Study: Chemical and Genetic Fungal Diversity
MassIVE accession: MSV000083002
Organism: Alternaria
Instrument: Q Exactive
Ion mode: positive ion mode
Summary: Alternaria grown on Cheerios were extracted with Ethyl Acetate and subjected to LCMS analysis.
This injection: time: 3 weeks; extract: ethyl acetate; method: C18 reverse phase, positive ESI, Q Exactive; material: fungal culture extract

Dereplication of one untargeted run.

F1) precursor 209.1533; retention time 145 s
(67.054,107) (C5H7+), (71.049,189) (C4H7O+), (79.054,211) (C6H7+), (81.070,999) (C6H9+), (93.070,177) (C7H9+), (95.085,158) (C7H11+),
(97.065,158) (C6H9O+), (107.049,106) (C7H7O+), (107.085,185) (C8H11+), (120.081,194), (121.101,203), (131.085,129) (C10H11+ loss of C3H10O2),
(145.101,108) (C11H13+ loss of C2H8O2), (149.096,151) (C10H13O+ loss of C3H8O), (167.106,159) (C10H15O2+ loss of C3H6), (191.070,147), (191.143,136) (C13H19O+ loss of H2O), (209.153,265) (precursor)
What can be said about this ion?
Level 4: C13H21O2+.

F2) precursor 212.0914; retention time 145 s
(57.070,500) (C4H9+), (70.065,72) (C4H8N+), (81.070,30), (85.065,84) (C5H9O+), (107.085,36), (125.060,26),
(128.034,63) (C5H6NO3+ loss of C5H8O), (151.073,33), (152.070,48) (C8H10NO2+ loss of C2H4O2), (153.054,30), (153.091,27), (166.086,27),
(170.081,999) (C8H12NO3+ loss of C2H2O), (171.084,43), (194.027,30), (194.081,91) (C10H12NO3+ loss of H2O), (194.117,23), (212.093,91) (precursor)
What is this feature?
Composition C10H14NO4+; not identified further.

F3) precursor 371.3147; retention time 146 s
(55.054,65) (C4H7+), (56.965,91), (57.070,141) (C4H9+), (71.085,193) (C5H11+), (83.049,66), (89.060,100),
(101.060,449) (C5H9O2+), (111.044,401) (C6H7O2+), (129.054,710) (C6H9O3+), (133.086,80), (136.062,86), (147.065,999) (C6H11O4+),
(203.059,402), (221.069,152), (308.159,66), (313.131,114), (327.200,87), (331.109,68)
Annotation?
[M+H]+ of C22H42O4. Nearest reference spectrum Di(2-ethylhexyl) adipate, CCCCC(CC)COC(=O)CCCCC(=O)OCC(CC)CCCC; the fit is partial, so an isomer is as likely. Class: Lipids and lipid-like molecules / Fatty Acyls.

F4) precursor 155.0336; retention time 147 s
(53.039,66) (C4H5+), (67.054,55) (C5H7+ loss of C2O4), (71.013,31), (72.937,77), (81.033,305) (C5H5O+ loss of C2H2O3), (86.096,28),
(90.947,29), (109.028,986) (C6H5O2+ loss of CH2O2), (109.101,41), (110.031,45), (112.047,40), (113.963,194),
(127.039,588) (C6H7O3+ loss of CO), (128.042,29), (131.974,110), (137.023,999) (C7H5O3+ loss of H2O), (138.026,58), (155.033,161) (precursor)
Best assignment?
C7H7O4+; most likely C7H6O4 as [M+H]+. No structure assigned.

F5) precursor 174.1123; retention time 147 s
(67.054,34), (79.018,63), (86.096,999) (C5H12N+ loss of C3H4O3), (87.100,35), (88.023,46), (91.054,28),
(105.070,35), (109.101,37), (119.085,31), (128.107,350) (C7H14NO+ loss of CH2O2), (129.070,38), (130.065,35),
(131.085,37), (132.102,356) (C6H14NO2+ loss of C2H2O), (145.101,31), (146.060,200), (147.080,32), (161.012,29)
Best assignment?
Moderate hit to N-acetyl-l-leucine, O=C(O)C(CC(C)C)NC(C)=O; C8H15NO3 as [M+H]+. The formula is firmer than the structure. (Carboxylic acids and derivatives)
